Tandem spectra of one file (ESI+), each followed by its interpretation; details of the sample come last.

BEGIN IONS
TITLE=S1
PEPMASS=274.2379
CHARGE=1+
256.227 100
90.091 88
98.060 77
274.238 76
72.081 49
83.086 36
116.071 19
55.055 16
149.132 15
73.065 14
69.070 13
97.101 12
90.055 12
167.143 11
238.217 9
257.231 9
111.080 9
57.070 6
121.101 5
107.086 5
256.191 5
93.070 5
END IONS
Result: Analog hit: 3-hydroxytridecanoyl alanine | CCCCCCCCCCC(O)CC(=O)NC(C)C(=O)O | [M+H]+ | delta -27.9949 | -CO. 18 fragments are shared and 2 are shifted. Formula C15H31NO3, [M+H]+. The formula is firmer than the structure. It comes off at 4.7 min.
Fragment ions: 274.238 C15H32NO3+ (precursor); 256.227 C15H30NO2+; 238.217 C15H28NO+; 149.132 C11H17+; 121.101 C9H13+; 116.071 C5H10NO2+; 111.080 C7H11O+; 107.086 C8H11+; 98.060 C5H8NO+; 97.101 C7H13+; 93.070 C7H9+; 90.091 C4H12NO+; 83.086 C6H11+; 72.081 C4H10N+; 69.070 C5H9+; 57.070 C4H9+; 55.055 C4H7+

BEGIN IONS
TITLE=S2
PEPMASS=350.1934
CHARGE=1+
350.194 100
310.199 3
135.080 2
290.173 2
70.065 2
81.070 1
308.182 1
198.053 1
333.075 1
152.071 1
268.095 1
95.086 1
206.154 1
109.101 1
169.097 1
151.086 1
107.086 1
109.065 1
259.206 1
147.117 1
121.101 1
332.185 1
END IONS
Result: Composition C17H29NNaO5+; not identified further. This ion alone may not settle the call. (p = 0.93). It comes off at 4.8 min.
Fragment ions: 350.194 C17H29NNaO5+ (precursor); 290.173 C15H25NNaO3+; 206.154 C13H20NO+; 198.053 C9H10O5+•; 152.071 C8H10NO2+; 147.117 C11H15+; 135.080 C9H11O+; 121.101 C9H13+; 109.101 C8H13+; 109.065 C7H9O+; 107.086 C8H11+; 95.086 C7H11+; 81.070 C6H9+; 70.065 C4H8N+

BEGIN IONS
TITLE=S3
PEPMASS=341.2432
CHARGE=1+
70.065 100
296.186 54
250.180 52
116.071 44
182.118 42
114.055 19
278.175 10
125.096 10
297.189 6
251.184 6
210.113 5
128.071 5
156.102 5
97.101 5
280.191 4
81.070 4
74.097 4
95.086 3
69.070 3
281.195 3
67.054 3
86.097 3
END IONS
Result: C18H33N2O4+ fits the precursor and fragments; [M+H]+ of C18H32N2O4. Structure not assigned. It comes off at 4.8 min.
Fragment ions: 296.186 C16H26NO4+; 280.191 C16H26NO3+; 278.175 C16H24NO3+; 250.180 C15H24NO2+; 210.113 C11H16NO3+; 182.118 C10H16NO2+; 156.102 C8H14NO2+; 128.071 C6H10NO2+; 125.096 C8H13O+; 116.071 C5H10NO2+; 114.055 C5H8NO2+; 97.101 C7H13+; 70.065 C4H8N+

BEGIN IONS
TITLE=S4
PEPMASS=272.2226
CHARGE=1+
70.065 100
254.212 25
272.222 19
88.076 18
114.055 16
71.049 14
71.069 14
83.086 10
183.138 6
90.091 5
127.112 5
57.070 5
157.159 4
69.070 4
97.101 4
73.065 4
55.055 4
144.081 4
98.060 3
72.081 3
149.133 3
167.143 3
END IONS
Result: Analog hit: 3-hydroxyundecanoyl 2-aminopentanoic acid | CCCCCCCCC(O)CC(=O)NC(CCC)C(=O)O | [M+H]+ | delta -30.0106 | -CH2O. 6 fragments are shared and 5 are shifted. Formula C15H29NO3, [M+H]+. Treat the relationship as a lead only. It comes off at 4.9 min.
Fragment ions: 272.222 C15H30NO3+ (precursor); 254.212 C15H28NO2+; 167.143 C11H19O+; 149.133 C11H17+; 114.055 C5H8NO2+; 97.101 C7H13+; 88.076 C4H10NO+; 83.086 C6H11+; 71.049 C4H7O+; 70.065 C4H8N+; 69.070 C5H9+; 55.055 C4H7+

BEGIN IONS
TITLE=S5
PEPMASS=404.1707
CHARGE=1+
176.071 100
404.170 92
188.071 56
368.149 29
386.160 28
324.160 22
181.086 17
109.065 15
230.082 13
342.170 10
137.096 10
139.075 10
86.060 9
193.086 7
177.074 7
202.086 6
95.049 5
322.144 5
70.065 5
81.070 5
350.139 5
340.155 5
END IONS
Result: Ion C21H26NO7+, likely [M+H]+ of C21H25NO7; structure open. (p = 0.96). It comes off at 4.9 min.
Fragment ions: 404.170 C21H26NO7+ (precursor); 386.160 C21H24NO6+; 368.149 C21H22NO5+; 350.139 C21H20NO4+; 342.170 C20H24NO4+; 340.155 C20H22NO4+; 324.160 C20H22NO3+; 322.144 C20H20NO3+; 230.082 C13H12NO3+; 202.086 C12H12NO2+; 193.086 C11H13O3+; 188.071 C11H10NO2+; 181.086 C10H13O3+; 176.071 C10H10NO2+; 139.075 C8H11O2+; 137.096 C9H13O+; 109.065 C7H9O+; 95.049 C6H7O+; 86.060 C4H8NO+; 81.070 C6H9+; 70.065 C4H8N+

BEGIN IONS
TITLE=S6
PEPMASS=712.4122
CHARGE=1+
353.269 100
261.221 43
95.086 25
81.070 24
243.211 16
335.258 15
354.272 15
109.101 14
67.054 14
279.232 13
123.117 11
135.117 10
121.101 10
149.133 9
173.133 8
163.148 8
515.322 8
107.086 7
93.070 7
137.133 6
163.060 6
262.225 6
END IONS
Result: Ion C33H62NO15+, likely [M+NH4]+ of C33H58O15; structure open. (p = 0.92). It comes off at 4.9 min.
Fragment ions: 515.322 C27H47O9+; 353.269 C21H37O4+; 335.258 C21H35O3+; 279.232 C18H31O2+; 261.221 C18H29O+; 243.211 C18H27+; 173.133 C13H17+; 163.148 C12H19+; 163.060 C6H11O5+; 149.133 C11H17+; 137.133 C10H17+; 135.117 C10H15+; 123.117 C9H15+; 121.101 C9H13+; 109.101 C8H13+; 107.086 C8H11+; 95.086 C7H11+; 93.070 C7H9+; 81.070 C6H9+; 67.054 C5H7+

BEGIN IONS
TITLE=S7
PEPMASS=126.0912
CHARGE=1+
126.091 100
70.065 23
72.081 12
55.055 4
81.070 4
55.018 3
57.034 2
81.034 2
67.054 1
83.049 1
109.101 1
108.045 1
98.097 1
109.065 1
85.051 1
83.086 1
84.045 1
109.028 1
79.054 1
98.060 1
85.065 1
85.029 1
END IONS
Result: Composition C7H12NO+; not identified further. Possibly formed in the source. (p = 0.99). It comes off at 5.0 min.
Fragment ions: 126.091 C7H12NO+ (precursor); 109.065 C7H9O+; 98.097 C6H12N+; 84.045 C4H6NO+; 83.086 C6H11+; 83.049 C5H7O+; 81.070 C6H9+; 81.034 C5H5O+; 72.081 C4H10N+; 70.065 C4H8N+; 67.054 C5H7+; 57.034 C3H5O+; 55.055 C4H7+; 55.018 C3H3O+

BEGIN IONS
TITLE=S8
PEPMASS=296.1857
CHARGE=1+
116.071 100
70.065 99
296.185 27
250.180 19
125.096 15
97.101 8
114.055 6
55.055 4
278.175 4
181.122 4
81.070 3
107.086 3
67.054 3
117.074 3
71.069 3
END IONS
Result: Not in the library, but it fragments like 3-hydroxyundecanoyl proline (CCCCCCCCC(O)CC(=O)N1CCCC1C(=O)O) offset by -4.0313 = -H4. 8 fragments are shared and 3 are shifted. That gives C16H25NO4 ([M+H]+). Suggests four fewer hydrogens (two more double bonds or rings). The formula is firmer than the structure. It comes off at 5.0 min.
Fragment ions: 296.185 C16H26NO4+ (precursor); 278.175 C16H24NO3+; 250.180 C15H24NO2+; 116.071 C5H10NO2+; 114.055 C5H8NO2+; 107.086 C8H11+; 97.101 C7H13+; 81.070 C6H9+; 70.065 C4H8N+; 67.054 C5H7+; 55.055 C4H7+

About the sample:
Study organism: Alternaria
Mass spectrometer: Q Exactive
Extract: ethyl acetate
Time: 3 weeks
Material: fungal culture extract
Method: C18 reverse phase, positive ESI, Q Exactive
Data set: Chemical and Genetic Fungal Diversity
